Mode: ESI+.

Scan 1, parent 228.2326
81.070 47 C6H9+
83.086 13 C6H11+
95.086 100 C7H11+
97.101 12 C7H13+
102.055 10
109.101 39 C8H13+
111.117 7 C8H15+
123.117 12 C9H15+
175.149 6
228.233 11 C14H30NO+ (precursor)
Assignment: The ion is C14H30NO+. Confidence 1.00. RT 8.8 min.

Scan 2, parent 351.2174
95.086 6 C7H11+
107.086 9 C8H11+
109.101 7 C8H13+
167.107 6 C10H15O2+
175.112 7 C12H15O+
207.139 7 C13H19O2+
235.133 100 C14H19O3+
287.201 6 C19H27O2+
319.227 8
351.216 22 C20H31O5+ (precursor)
Assignment: The ion is C20H31O5+. Confidence 1.00. RT 8.8 min.

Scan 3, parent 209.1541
93.070 16 C7H9+
107.086 25 C8H11+
121.101 19 C9H13+
131.086 15 C10H11+
135.081 22 C9H11O+
149.096 21 C10H13O+
149.133 22 C11H17+
153.091 20 C9H13O2+
191.143 24 C13H19O+
209.154 100 C13H21O2+ (precursor)
Assignment: The ion is C13H21O2+. Confidence 1.00. RT 8.8 min.

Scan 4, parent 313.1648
81.070 9 C6H9+
87.044 56 C4H7O2+
93.070 13 C7H9+
107.086 9 C8H11+
119.086 9 C9H11+
121.065 100 C8H9O+
133.101 10 C10H13+
207.102 53 C12H15O3+
239.082 32
295.168 9
Assignment: C16H25O6+; most likely C16H24O6 as [M+H]+. No structure assigned. Confidence 0.93. RT 8.8 min.
Possible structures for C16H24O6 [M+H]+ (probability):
- COc1ccc(CCC(=O)OCCOCCOCCO)cc1 (in silico): 13%
- not listed: 87%

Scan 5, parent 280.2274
79.055 49 C6H7+
81.070 43 C6H9+
91.054 29 C7H7+
93.070 70 C7H9+
105.070 27 C8H9+
107.086 41 C8H11+
109.101 38 C8H13+
126.128 74 C8H16N+
220.207 100 C15H26N+
262.217 29 C17H28NO+
Assignment: The ion is C17H30NO2+. Confidence 0.99. RT 8.8 min.

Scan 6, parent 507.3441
100.076 88 C5H10NO+
138.092 60 C8H12NO+
139.076 33 C8H11O2+
156.102 100 C8H14NO2+
205.159 16 C14H21O+
334.276 14 C21H36NO2+
360.254 77 C22H34NO3+
378.265 52 C22H36NO4+
392.281 19 C23H38NO4+
475.318 26 C27H43N2O5+
Assignment: Best ion formula, uncertain: C28H47N2O6+. Confidence 0.81. RT 8.8 min.

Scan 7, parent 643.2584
81.070 17 C6H9+
195.063 26 C8H12NaO4+
281.100 46 C12H18NaO6+
295.108 19
299.110 16 C12H20NaO7+
367.138 24 C16H24NaO8+
385.148 15 C16H26NaO9+
453.173 13
539.357 21
643.255 100 C28H44NaO15+ (precursor)
Assignment: C28H44NaO15+; most likely C28H44O15 as [M+Na]+. No structure assigned. Confidence 0.91. RT 8.8 min.
Possible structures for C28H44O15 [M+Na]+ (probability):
- CC(O)CC(=O)OC(C)CC(=O)OC(C)CC(=O)OC(C)CC(=O)OC(C)CC(=O)OC(C)CC(=O)OC(C)CC(=O)O: 53%
- not listed: 47%

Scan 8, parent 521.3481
81.070 74 C6H9+
93.070 25 C7H9+
95.086 39 C7H11+
109.101 26 C8H13+
123.081 43 C8H11O+
123.117 100 C9H15+
141.128 41 C9H17O+
167.071 44 C9H11O3+
192.087 26
521.352 29 C30H49O7+ (precursor)
Assignment: The ion is C30H49O7+. Confidence 1.00. RT 8.8 min.

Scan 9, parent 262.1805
91.054 19 C7H7+
105.070 20 C8H9+
119.086 43 C9H11+
143.086 24 C11H11+
145.102 61 C11H13+
147.081 100 C10H11O+
161.096 25 C11H13O+
163.112 30 C11H15O+
183.126 18
262.183 36 C16H24NO2+ (precursor)
Assignment: The ion is C16H24NO2+. Confidence 1.00. RT 8.9 min.

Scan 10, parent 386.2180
91.054 23 C7H7+
95.086 17 C7H11+
98.060 22 C5H8NO+
133.101 100 C10H13+
151.112 25 C10H15O+
158.081 28 C7H12NO3+
159.065 16 C7H11O4+
161.096 35 C11H13O+
176.092 21 C7H14NO4+
179.107 30 C11H15O2+
Assignment: The ion is C19H32NO7+. Confidence 1.00. RT 8.9 min.

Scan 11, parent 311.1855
81.070 78 C6H9+
95.086 87 C7H11+
101.060 74 C5H9O2+
107.086 76 C8H11+
109.101 78 C8H13+
119.086 71 C9H11+
129.055 100 C6H9O3+
233.154 75 C15H21O2+
261.149 89 C16H21O3+
279.158 86
Assignment: C17H27O5+; most likely C17H26O5 as [M+H]+. No structure assigned. Confidence 0.75. RT 8.9 min.

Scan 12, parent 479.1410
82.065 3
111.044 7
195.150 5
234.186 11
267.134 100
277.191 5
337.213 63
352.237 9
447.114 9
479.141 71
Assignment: No annotation. RT 8.9 min.

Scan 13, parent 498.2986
121.101 10 C9H13+
149.096 16 C10H13O+
159.081 14 C11H11O+
177.091 13 C11H13O2+
213.068 88 C10H14O3P+
226.100 19
244.110 100 C11H19NO3P+
448.263 55 C25H39NO4P+
466.273 66 C25H41NO5P+
498.298 23 C26H45NO6P+ (precursor)
Assignment: Formula only (level 4): C26H44NO6P, [M+H]+. RT 8.9 min.

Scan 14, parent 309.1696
97.065 22 C6H9O+
129.091 100 C7H13O2+
157.086 16 C8H13O3+
179.070 11 C10H11O3+
191.107 24 C12H15O2+
197.081 13 C10H13O4+
231.139 9 C15H19O2+
245.118 11 C15H17O3+
249.149 46 C15H21O3+
277.144 16 C16H21O4+
Assignment: The ion is C17H25O5+. Confidence 0.97. RT 9.0 min.

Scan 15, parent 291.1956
109.101 40 C8H13+
119.086 37 C9H11+
133.101 33 C10H13+
145.102 44 C11H13+
171.117 38 C13H15+
187.149 55 C14H19+
215.144 100 C15H19O+
217.123 44 C14H17O2+
273.185 42 C18H25O2+
291.195 65 C18H27O3+ (precursor)
Assignment: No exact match. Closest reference: androstanedione, CC12CCC3C(CCC4CC(=O)CCC43C)C1CCC2=O ([M+H]+ 289.2162), shifted by +1.9793 (+O -CH2). Ion C18H27O3+, neutral C18H26O3. Treat the relationship as a lead only. RT 9.0 min.

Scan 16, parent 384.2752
91.054 79 C7H7+
93.070 60 C7H9+
100.112 80
105.070 61 C8H9+
117.070 83 C9H9+
119.086 57 C9H11+
131.086 80 C10H11+
133.102 76 C10H13+
145.101 58 C11H13+
161.096 100 C11H13O+
Assignment: The ion is C21H38NO5+. Confidence 0.99. RT 9.0 min.

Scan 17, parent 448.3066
81.070 11 C6H9+
87.044 12 C4H7O2+
107.086 14 C8H11+
109.101 12 C8H13+
131.086 12 C10H11+
147.080 11 C10H11O+
155.071 100 C8H11O3+
159.081 21 C11H11O+
177.091 11 C11H13O2+
395.245 11
Assignment: The ion is C26H42NO5+. Confidence 0.97. RT 9.0 min.

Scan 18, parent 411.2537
81.070 15 C6H9+
93.070 13 C7H9+
105.070 13 C8H9+
119.086 18 C9H11+
121.101 14 C9H13+
131.086 18 C10H11+
151.076 16 C9H11O2+
171.117 24 C13H15+
199.112 17 C14H15O+
411.255 100 C26H35O4+ (precursor)
Assignment: The ion is C26H35O4+. Confidence 1.00. RT 9.0 min.

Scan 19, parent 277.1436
165.091 30 C10H13O2+
171.138 33
189.091 31 C12H13O2+
203.107 21 C13H15O2+
215.107 23 C14H15O2+
217.123 26 C14H17O2+
231.138 100 C15H19O2+
241.123 40 C16H17O2+
259.133 74 C16H19O3+
277.143 31 C16H21O4+ (precursor)
Assignment: The ion is C16H21O4+. Confidence 1.00. RT 9.0 min.

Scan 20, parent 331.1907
81.070 26 C6H9+
105.070 24 C8H9+
107.086 33 C8H11+
119.086 23 C9H11+
151.076 49 C9H11O2+
171.117 24 C13H15+
189.128 42 C13H17O+
275.128 25 C16H19O4+
313.180 44 C20H25O3+
331.190 100 C20H27O4+ (precursor)
Assignment: The ion is C20H27O4+. Confidence 1.00. RT 9.1 min.

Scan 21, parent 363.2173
81.070 25 C6H9+
93.070 23 C7H9+
105.070 28 C8H9+
107.086 30 C8H11+
119.086 25 C9H11+
121.101 24 C9H13+
133.101 36 C10H13+
161.096 27 C11H13O+
179.107 27 C11H15O2+
363.217 100 C21H31O5+ (precursor)
Assignment: The ion is C21H31O5+. Confidence 1.00. RT 9.1 min.

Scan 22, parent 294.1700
165.091 19 C10H13O2+
171.138 10 C10H19O2+
189.091 15 C12H13O2+
203.107 11 C13H15O2+
215.107 16 C14H15O2+
217.123 13 C14H17O2+
231.138 93 C15H19O2+
241.123 29 C16H17O2+
259.133 92 C16H19O3+
277.144 100 C16H21O4+
Assignment: C16H24NO4+; most likely C16H20O4 as [M+NH4]+. No structure assigned. Confidence 0.98. RT 9.1 min.
Possible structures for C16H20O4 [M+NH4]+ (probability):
- CC1=C(C)C(=O)C(CCC2(C)CCC(=O)O2)=C(C)C1=O: 24%
- CC(=CCC1=C(C)C(=O)C(C)=C(C)C1=O)CCC(=O)O: 16%
- not listed: 60%

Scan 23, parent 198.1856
81.070 31 C6H9+
83.086 63 C6H11+
95.086 25 C7H11+
97.101 46 C7H13+
107.086 32 C8H11+
114.092 25 C6H12NO+
121.101 24 C9H13+
163.149 78 C12H19+
181.159 49 C12H21O+
198.186 100 C12H24NO+ (precursor)
Assignment: The ion is C12H24NO+. Confidence 1.00. RT 9.1 min.

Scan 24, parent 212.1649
81.070 8 C6H9+
82.029 25 C4H4NO+
93.070 9 C7H9+
95.086 10 C7H11+
96.045 39 C5H6NO+
111.044 11 C6H7O2+
135.117 11 C10H15+
180.139 100 C11H18NO+
195.138 18 C12H19O2+
212.165 90 C12H22NO2+ (precursor)
Assignment: The ion is C12H22NO2+. Confidence 0.98. RT 9.1 min.

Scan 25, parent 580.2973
83.049 100 C5H7O+
87.044 19 C4H7O2+
101.060 32 C5H9O2+
155.071 38 C8H11O3+
169.086 43 C9H13O3+
173.081 13 C8H13O4+
187.097 11 C9H15O4+
255.122 6
259.118 4 C12H19O6+
273.133 8 C13H21O6+
Assignment: C26H46NO13+; most likely C26H42O13 as [M+NH4]+. No structure assigned. Class: Carboxylic acids and derivatives. Confidence 0.99. RT 9.1 min.

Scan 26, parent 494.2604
83.049 88 C5H7O+
87.044 51 C4H7O2+
101.060 53 C5H9O2+
115.076 21 C6H11O2+
119.071 20 C5H11O3+
155.071 100 C8H11O3+
169.086 43 C9H13O3+
173.081 30 C8H13O4+
187.097 20 C9H15O4+
205.108 19 C9H17O5+
Assignment: C22H40NO11+; most likely C22H36O11 as [M+NH4]+. No structure assigned. Confidence 1.00. RT 9.1 min.

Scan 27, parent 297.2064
131.086 4
145.101 19 C11H13+
159.117 18 C12H15+
191.107 13
201.164 21 C15H21+
205.123 8
205.159 19 C14H21O+
219.175 16 C15H23O+
247.169 100 C16H23O2+
279.196 20 C17H27O3+
Assignment: The ion is C17H29O4+. Confidence 1.00. RT 9.2 min.

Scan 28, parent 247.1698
119.086 11 C9H11+
131.086 16 C10H11+
145.102 65 C11H13+
159.117 55 C12H15+
163.112 11 C11H15O+
191.107 30 C12H15O2+
201.164 53 C15H21+
205.123 16 C13H17O2+
219.175 25 C15H23O+
247.170 100 C16H23O2+ (precursor)
Assignment: The ion is C16H23O2+. Confidence 1.00. RT 9.2 min.

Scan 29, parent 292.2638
95.086 2
109.101 3
135.081 6 C9H11O+
135.117 2
149.096 7 C10H13O+
163.112 76 C11H15O+
177.128 7 C12H17O+
191.143 14 C13H19O+
247.206 100 C17H27O+
292.265 65 C19H34NO+ (precursor)
Assignment: The ion is C19H34NO+. Class: Benzene and substituted derivatives. Confidence 1.00. RT 9.2 min.

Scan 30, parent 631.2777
121.101 14 C9H13+
239.118 11 C15H15N2O+
240.126 51 C15H16N2O+•
241.134 47 C15H17N2O+
254.105 21 C15H14N2O2+•
267.113 100 C16H15N2O2+
285.124 70 C16H17N2O3+
315.170 39 C18H23N2O3+
341.114 14 C18H17N2O5+
581.241 36 C33H33N4O6+
Assignment: C34H39N4O8+; most likely C34H38N4O8 as [M+H]+. No structure assigned. Confidence 0.95. RT 9.2 min.

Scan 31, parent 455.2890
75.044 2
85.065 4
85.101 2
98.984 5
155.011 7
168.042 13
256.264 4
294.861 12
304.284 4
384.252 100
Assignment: Unassigned. RT 9.2 min.

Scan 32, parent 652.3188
83.049 44 C5H7O+
87.044 25 C4H7O2+
101.060 11 C5H9O2+
130.086 21
146.081 12
155.071 100 C8H11O3+
169.086 22 C9H13O3+
173.081 21 C8H13O4+
241.108 9 C12H17O5+
259.117 16 C12H19O6+
Assignment: The ion is C29H50NO15+. Confidence 0.99. RT 9.3 min.

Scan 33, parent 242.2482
81.070 1
86.060 18 C4H8NO+
87.068 12
95.086 2 C7H11+
99.081 1
102.092 2 C5H12NO+
109.102 1
198.222 1
227.225 37
242.248 100 C15H32NO+ (precursor)
Assignment: The ion is C15H32NO+. Confidence 0.97. RT 9.3 min.

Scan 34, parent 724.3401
87.044 15 C4H7O2+
155.071 100 C8H11O3+
173.081 14 C8H13O4+
191.092 4
241.107 14 C12H17O5+
259.118 17 C12H19O6+
277.129 4 C12H21O7+
327.144 3
345.155 12 C16H25O8+
431.192 3
Assignment: C32H54NO17+; most likely C32H50O17 as [M+NH4]+. No structure assigned. Confidence 1.00. RT 9.4 min.
Possible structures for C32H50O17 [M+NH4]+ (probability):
- CC(O)CC(=O)OC(C)CC(=O)OC(C)CC(=O)OC(C)CC(=O)OC(C)CC(=O)OC(C)CC(=O)OC(C)CC(=O)OC(C)CC(=O)O (in silico): 24%
- not listed: 76%

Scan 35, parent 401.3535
81.070 2
84.081 43 C5H10N+
109.101 2
114.092 24 C6H12NO+
131.118 4
143.118 100 C7H15N2O+
401.354 33 C26H45N2O+ (precursor)
Assignment: Best ion formula, uncertain: C26H45N2O+. This ion alone may not settle the call. Confidence 0.62. RT 9.4 min.

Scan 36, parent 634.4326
81.070 6 C6H9+
84.081 28 C5H10N+
95.086 4
119.086 3
121.101 3
123.081 4
123.117 9 C9H15+
130.087 100 C6H12NO2+
245.154 4
634.434 10 C36H60NO8+ (precursor)
Assignment: The ion is C36H60NO8+. Confidence 0.98. RT 9.4 min.

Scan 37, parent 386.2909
81.070 97 C6H9+
93.070 100 C7H9+
95.086 81 C7H11+
105.070 72 C8H9+
107.086 75 C8H11+
119.086 82 C9H11+
121.102 78 C9H13+
129.091 83 C7H13O2+
131.086 76 C10H11+
159.117 69 C12H15+
Assignment: Best ion formula, uncertain: C21H40NO5+. Confidence 0.85. RT 9.4 min.

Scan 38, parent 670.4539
81.070 5 C6H9+
84.081 25 C5H10N+
95.049 4
95.086 3
123.117 6 C9H15+
130.087 100 C6H12NO2+
263.128 4
441.301 3
606.401 17 C34H56NO8+
638.428 14 C35H60NO9+
Assignment: C36H64NO10+; most likely C36H63NO10 as [M+H]+. No structure assigned. Confidence 0.91. RT 9.4 min.

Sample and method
Source given for the study: environmental samples
Mass spectrometer: Q Exactive
Preparation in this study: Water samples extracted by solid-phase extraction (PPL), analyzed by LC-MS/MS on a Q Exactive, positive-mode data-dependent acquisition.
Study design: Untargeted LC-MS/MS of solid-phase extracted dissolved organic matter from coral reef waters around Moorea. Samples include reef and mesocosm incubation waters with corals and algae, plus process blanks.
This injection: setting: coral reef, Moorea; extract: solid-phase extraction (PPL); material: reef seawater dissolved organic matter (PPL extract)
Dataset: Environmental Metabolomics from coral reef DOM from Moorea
